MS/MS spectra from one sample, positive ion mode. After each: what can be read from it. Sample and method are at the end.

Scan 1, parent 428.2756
strong (>30%): 228.0980 [C9H14N3O4+] 115.0867 [C5H11N2O+]
medium (5-30%): 410.2652 [C21H36N3O5+ (H2O lost)] 392.2545 [C21H34N3O4+ (2 H2O lost)] 210.0874 [C9H12N3O3+] 200.1030 [C8H14N3O3+]
weak (<5%): 393.2582
Formula C21H37N3O6 ([M+H]+), rings plus double bonds: 5. No structure assigned. RT 355 s.

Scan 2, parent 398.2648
strong (>30%): 198.0873 [C8H12N3O3+] 101.0710 [C4H9N2O+]
medium (5-30%): 380.2545 [C20H34N3O4+ (H2O lost)] 298.2013 [C16H28NO4+] 199.0909 181.0608 [C8H9N2O3+] 170.0924 [C7H12N3O2+]
weak (<5%): 362.2438 [C20H32N3O3+ (2 H2O lost)]
Ion formula C20H36N3O5+; adduct and structure open. Confidence 0.99. RT 363 s.

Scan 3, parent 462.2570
strong (>30%): 462.2577 [C22H37N3NaO6+ precursor] 388.2573 [C20H35N3NaO3+ (C2H2O3 lost)]
medium (5-30%): 444.2473 [C22H35N3NaO5+ (H2O lost)] 254.0748 [C8H13N3NaO5+] 123.0529 [C4H8N2NaO+]
weak (<5%): 389.2606 370.2477 123.0804 [C8H11O+]
Ion C22H37N3NaO6+, likely [M+Na]+ of C22H37N3O6; structure open. Confidence 0.98. RT 370 s.

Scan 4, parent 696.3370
strong (>30%): 696.3393 [C37H45F3N5O5+ precursor] 678.3285 [C37H43F3N5O4+ (H2O lost)] 650.3334 [C36H43F3N5O3+ (CH2O2 lost)] 540.3333
medium (5-30%): 660.3169 [C37H41F3N5O3+ (2 H2O lost)] 634.3380 624.3547 [C35H45F3N5O2+ (C2O3 lost)] 582.3444 541.3359 394.1556
Formula only (level 4): C37H44F3N5O5, [M+H]+. RT 436 s.

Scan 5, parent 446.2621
strong (>30%): 446.2628 [C22H37N3NaO5+ precursor]
medium (5-30%): 123.0529 [C4H8N2NaO+]
weak (<5%): 428.2526 [C22H35N3NaO4+ (H2O lost)] 346.1987 [C18H29NNaO4+] 238.0801 [C8H13N3NaO4+] 221.0534 [C8H10N2NaO4+] 169.0860 [C9H13O3+] 123.0805 [C8H11O+] 113.0596 [C6H9O2+] 101.0596 [C5H9O2+]
Ion C22H37N3NaO5+, likely [M+Na]+ of C22H37N3O5; structure open. Confidence 0.98. RT 387 s.

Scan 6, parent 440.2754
strong (>30%): 214.0823 [C8H12N3O4+] 196.0717 [C8H10N3O3+] 101.0710 [C4H9N2O+]
medium (5-30%): 422.2651 [C22H36N3O5+ (H2O lost)] 404.2546 [C22H34N3O4+ (2 H2O lost)] 348.2648 [C20H34N3O2+ (C2H4O4 lost)] 312.2170 [C17H30NO4+] 215.0862 186.0874 [C7H12N3O3+] 104.0343 [C3H6NO3+]
Ion formula C22H38N3O6+; adduct and structure open. Likely class: Carboxylic acids and derivatives. Confidence 0.97. RT 370 s.

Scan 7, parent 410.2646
strong (>30%): 392.2549 [C21H34N3O4+ (H2O lost)] 228.0980 [C9H14N3O4+] 210.0874 [C9H12N3O3+]
medium (5-30%): 410.2651 [C21H36N3O5+ precursor] 336.2646 [C19H34N3O2+ (C2H2O3 lost)] 200.1030 [C8H14N3O3+] 131.0703 [C6H11O3+] 123.0804 [C8H11O+] 115.0865 [C5H11N2O+] 115.0753 [C6H11O2+]
Best formula C21H35N3O5 as [M+H]+; not identified further. RT 356 s.

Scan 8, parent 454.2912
strong (>30%): 228.0980 [C9H14N3O4+] 115.0867 [C5H11N2O+]
medium (5-30%): 436.2811 [C23H38N3O5+ (H2O lost)] 418.2700 [C23H36N3O4+ (2 H2O lost)] 210.0874 [C9H12N3O3+] 200.1030 [C8H14N3O3+]
Ion formula C23H40N3O6+; adduct and structure open. Confidence 0.96. RT 380 s.

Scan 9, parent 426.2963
strong (>30%): 198.0874 [C8H12N3O3+] 101.0710 [C4H9N2O+]
medium (5-30%): 408.2855 [C22H38N3O4+ (H2O lost)] 390.2756 [C22H36N3O3+ (2 H2O lost)] 326.2321 [C18H32NO4+] 181.0609 [C8H9N2O3+] 170.0926 [C7H12N3O2+] 123.0805 [C8H11O+]
Ion formula C22H40N3O5+; adduct and structure open. Confidence 0.98. RT 417 s.

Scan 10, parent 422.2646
strong (>30%): 214.0824 [C8H12N3O4+] 196.0718 [C8H10N3O3+]
medium (5-30%): 422.2653 [C22H36N3O5+ precursor] 404.2546 [C22H34N3O4+ (H2O lost)] 348.2650 [C20H34N3O2+ (C2H2O3 lost)] 215.0856 186.0875 [C7H12N3O3+] 123.0804 [C8H11O+] 121.1012 [C9H13+]
weak (<5%): 405.2574
Ion formula C22H36N3O5+; adduct and structure open. Another ion of the same compound would help confirm this. Confidence 0.93. RT 374 s.

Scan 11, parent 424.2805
strong (>30%): 198.0874 [C8H12N3O3+] 101.0710 [C4H9N2O+]
medium (5-30%): 406.2702 [C22H36N3O4+ (H2O lost)] 324.2171 [C18H30NO4+] 296.2221 [C17H30NO3+] 181.0609 [C8H9N2O3+] 170.0924 [C7H12N3O2+]
weak (<5%): 199.0910
Ion formula C22H38N3O5+; adduct and structure open. Confidence 0.93. RT 386 s.

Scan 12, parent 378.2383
strong (>30%): 198.0874 [C8H12N3O3+]
medium (5-30%): 378.2388 [C20H32N3O4+ precursor] 360.2285 [C20H30N3O3+ (H2O lost)] 199.0907 170.0925 [C7H12N3O2+] 163.1483 [C12H19+] 121.1012 [C9H13+]
Ion formula probably C20H32N3O4+. Another ion of the same compound would help confirm this. Confidence 0.85. RT 336 s.

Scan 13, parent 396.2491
strong (>30%): 198.0874 [C8H12N3O3+] 101.0710 [C4H9N2O+]
medium (5-30%): 378.2390 [C20H32N3O4+ (H2O lost)] 296.1858 [C16H26NO4+] 268.1909 [C15H26NO3+] 250.1803 [C15H24NO2+] 181.0608 [C8H9N2O3+] 170.0925 [C7H12N3O2+] 163.1482 [C12H19+]
weak (<5%): 121.1012 [C9H13+]
Ion formula C20H34N3O5+; adduct and structure open. Likely class: Carboxylic acids and derivatives. Confidence 0.92. RT 336 s.

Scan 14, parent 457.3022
strong (>30%): 422.2651 [C22H36N3O5+ (H2O + NH3 lost)] 404.2545 [C22H34N3O4+ (2 H2O + NH3 lost)] 214.0823 [C8H12N3O4+] 101.0710 [C4H9N2O+]
medium (5-30%): 423.2682 405.2579 340.2120 [C18H30NO5+] 196.0717 [C8H10N3O3+] 186.0874 [C7H12N3O3+] 104.0343 [C3H6NO3+]
Ion C22H41N4O6+, likely [M+NH4]+ of C22H37N3O6; structure open. Confidence 0.95. RT 370 s.

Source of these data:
Source: Pseudomonas sp. GV012
MS platform: Q Exactive
Preparation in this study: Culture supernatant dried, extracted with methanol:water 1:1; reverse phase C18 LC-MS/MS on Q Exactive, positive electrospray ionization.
Strain: Pseudomonas sp. GV012
Medium: R2A
Method: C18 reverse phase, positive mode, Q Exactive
Extract: methanol-water (1:1)
Material: culture supernatant
Study: Populus trees 153 microbial isolates
MassIVE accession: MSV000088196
